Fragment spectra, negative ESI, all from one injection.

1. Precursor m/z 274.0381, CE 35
79.957 5
194.082 100 C10H12NO3- (loss of SO3)
195.085 8
274.038 24 precursor
What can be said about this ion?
Ion C10H12NO6S-, likely [M-H]- of C10H13NO6S; structure open. Confidence 0.99. Retention 271 s.

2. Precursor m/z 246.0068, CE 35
96.960 10 HO4S-
108.045 13 C6H6NO-
118.029 7 C7H4NO-
123.045 9 C7H7O2-
166.050 100 C8H8NO3- (loss of SO3)
167.034 24 C8H7O4- (loss of HNO2S)
167.054 8
246.007 13 precursor
Which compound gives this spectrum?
Ion C8H8NO6S-, likely [M-H]- of C8H9NO6S; structure open. Likely class: Organic sulfuric acids and derivatives. Confidence 1.00. Retention 272 s.
Possible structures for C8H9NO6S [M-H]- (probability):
HHPAA sulfate, O=C(CO)Nc1ccccc1OS(=O)(=O)O (62%)
other (38%)

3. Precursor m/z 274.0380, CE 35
79.957 5
194.082 100 C10H12NO3- (loss of SO3)
195.085 11
274.038 24 precursor
Annotation?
Ion C10H12NO6S-, likely [M-H]- of C10H13NO6S; structure open. Confidence 0.99. Retention 272 s.

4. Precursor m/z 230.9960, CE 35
107.050 9 C7H7O-
151.040 100 C8H7O3- (loss of SO3)
152.035 42
152.043 7
230.996 33 precursor
Identity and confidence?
Ion C8H7O6S-, likely [M-H]- of C8H8O6S; structure open. Likely class: Organic sulfuric acids and derivatives. Confidence 1.00. Retention 272 s.
Possible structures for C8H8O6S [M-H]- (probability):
2-[4-(sulfooxy)phenyl]acetic acid, O=C(O)Cc1ccc(OS(=O)(=O)O)cc1 (37%)
other (63%)

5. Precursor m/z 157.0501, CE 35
59.014 5 C2H3O2- (loss of C5H6O2)
74.025 24
95.050 36 C6H7O- (loss of CH2O3)
113.060 100 C6H9O2- (loss of CO2)
114.064 6
114.092 10
116.071 52
142.027 5
157.050 54 precursor
What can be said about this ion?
Ion C7H9O4-, likely [M-H]- of C7H10O4; structure open. Confidence 0.99. Retention 272 s.
Possible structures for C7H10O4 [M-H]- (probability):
hept-2-enedioic acid, O=C(O)C=CCCCC(=O)O (19%)
4-hydroxy-3-oxocyclohexane-1-carboxylic acid, O=C1CC(C(=O)O)CCC1O (4%)
other (77%)

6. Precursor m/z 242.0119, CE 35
79.957 30
80.965 9 HO3S-
162.055 100 C9H8NO2- (loss of SO3)
163.059 9
242.012 71 precursor
Identity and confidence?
Ion C9H8NO5S-, likely [M-H]- of C9H9NO5S; structure open. Likely class: Organic sulfuric acids and derivatives. Confidence 0.98. Retention 272 s.
Possible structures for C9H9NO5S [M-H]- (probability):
(6-methoxy-1H-indol-5-yl) hydrogen sulfate, COc1cc2[nH]ccc2cc1OS(=O)(=O)O (19%)
Cn1ccc2cc(OS(=O)(=O)O)c(O)cc21 (in silico) (7%)
other (74%)

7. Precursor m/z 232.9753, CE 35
80.965 9 HO3S-
105.038 8
107.014 12
109.029 8 C6H5O2-
135.008 9
151.003 9
151.040 27
152.035 7
153.019 60 C7H5O4- (loss of SO3)
153.054 5
154.022 4
214.965 100
215.092 6
215.968 7
232.975 17 precursor
Which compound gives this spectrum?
Ion C7H5O7S-, likely [M-H]- of C7H6O7S; structure open. Confidence 0.99. Retention 271 s.
Possible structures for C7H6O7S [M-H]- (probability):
2,4-dihydroxy-5-sulfobenzoic acid, O=C(O)c1cc(S(=O)(=O)O)c(O)cc1O (10%)
2,5-dihydroxy-3-sulfobenzoic acid, O=C(O)c1cc(O)cc(S(=O)(=O)O)c1O (8%)
2,4-dihydroxy-3-sulfobenzoic acid, O=C(O)c1ccc(O)c(S(=O)(=O)O)c1O (5%)
2,3-dihydroxy-4-sulfobenzoic acid, O=C(O)c1ccc(S(=O)(=O)O)c(O)c1O (3%)
O=C(O)c1cc(O)c(S(=O)(=O)O)cc1O (in silico) (3%)
other (71%)

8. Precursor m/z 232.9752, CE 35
80.965 10 HO3S-
105.038 47
107.014 12
109.029 10 C6H5O2-
135.008 10
145.050 5
151.003 9
151.040 23
152.035 18
153.019 68 C7H5O4- (loss of SO3)
153.038 22
153.055 7
154.022 5
214.965 100
215.091 6
215.968 9
232.976 13 precursor
Annotation?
Ion C7H5O7S-, likely [M-H]- of C7H6O7S; structure open. Confidence 0.97. Retention 272 s.
Possible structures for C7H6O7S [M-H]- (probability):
2,4-dihydroxy-5-sulfobenzoic acid, O=C(O)c1cc(S(=O)(=O)O)c(O)cc1O (10%)
2,5-dihydroxy-3-sulfobenzoic acid, O=C(O)c1cc(O)cc(S(=O)(=O)O)c1O (8%)
2,4-dihydroxy-3-sulfobenzoic acid, O=C(O)c1ccc(O)c(S(=O)(=O)O)c1O (5%)
2,3-dihydroxy-4-sulfobenzoic acid, O=C(O)c1ccc(S(=O)(=O)O)c(O)c1O (3%)
O=C(O)c1cc(O)c(S(=O)(=O)O)cc1O (in silico) (3%)
other (71%)

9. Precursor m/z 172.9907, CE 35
79.957 16
93.034 100 C6H5O- (*Oc1ccccc1)
94.038 5
172.991 86 precursor
What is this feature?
[M-H]- of C6H6O4S: Phenylsulfate, O=S(=O)(O)Oc1ccccc1. Likely class: Organic sulfuric acids and derivatives. Confidence 0.94. Retention 273 s.
Possible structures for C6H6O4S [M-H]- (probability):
Phenylsulfate, O=S(=O)(O)Oc1ccccc1 (94%)
other (6%)

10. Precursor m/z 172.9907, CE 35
79.957 14
93.034 100 C6H5O- (loss of SO3)
94.038 5
172.991 95 precursor
What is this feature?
Ion formula C6H5O4S-; adduct and structure open. Likely class: Organic sulfuric acids and derivatives. Confidence 1.00. Retention 272 s.

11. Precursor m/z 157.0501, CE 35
74.025 14
95.050 35 C6H7O- (loss of CH2O3)
113.060 100 C6H9O2- (loss of CO2)
114.064 5
114.092 7
116.071 50
139.040 4 C7H7O3- (loss of H2O)
157.050 55 precursor
What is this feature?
Ion C7H9O4-, likely [M-H]- of C7H10O4; structure open. Confidence 0.99. Retention 271 s.
Possible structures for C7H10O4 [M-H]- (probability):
hept-2-enedioic acid, O=C(O)C=CCCCC(=O)O (19%)
4-hydroxy-3-oxocyclohexane-1-carboxylic acid, O=C1CC(C(=O)O)CCC1O (4%)
other (77%)

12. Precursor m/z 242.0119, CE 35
79.957 26
80.965 8 HO3S-
162.055 100 C9H8NO2- (loss of SO3)
163.059 9
242.012 66 precursor
What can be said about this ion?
Ion C9H8NO5S-, likely [M-H]- of C9H9NO5S; structure open. Likely class: Organic sulfuric acids and derivatives. Confidence 1.00. Retention 271 s.

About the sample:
Acquired on: Thermo Orbitrap Exploris 480
Run type: pooled QC
This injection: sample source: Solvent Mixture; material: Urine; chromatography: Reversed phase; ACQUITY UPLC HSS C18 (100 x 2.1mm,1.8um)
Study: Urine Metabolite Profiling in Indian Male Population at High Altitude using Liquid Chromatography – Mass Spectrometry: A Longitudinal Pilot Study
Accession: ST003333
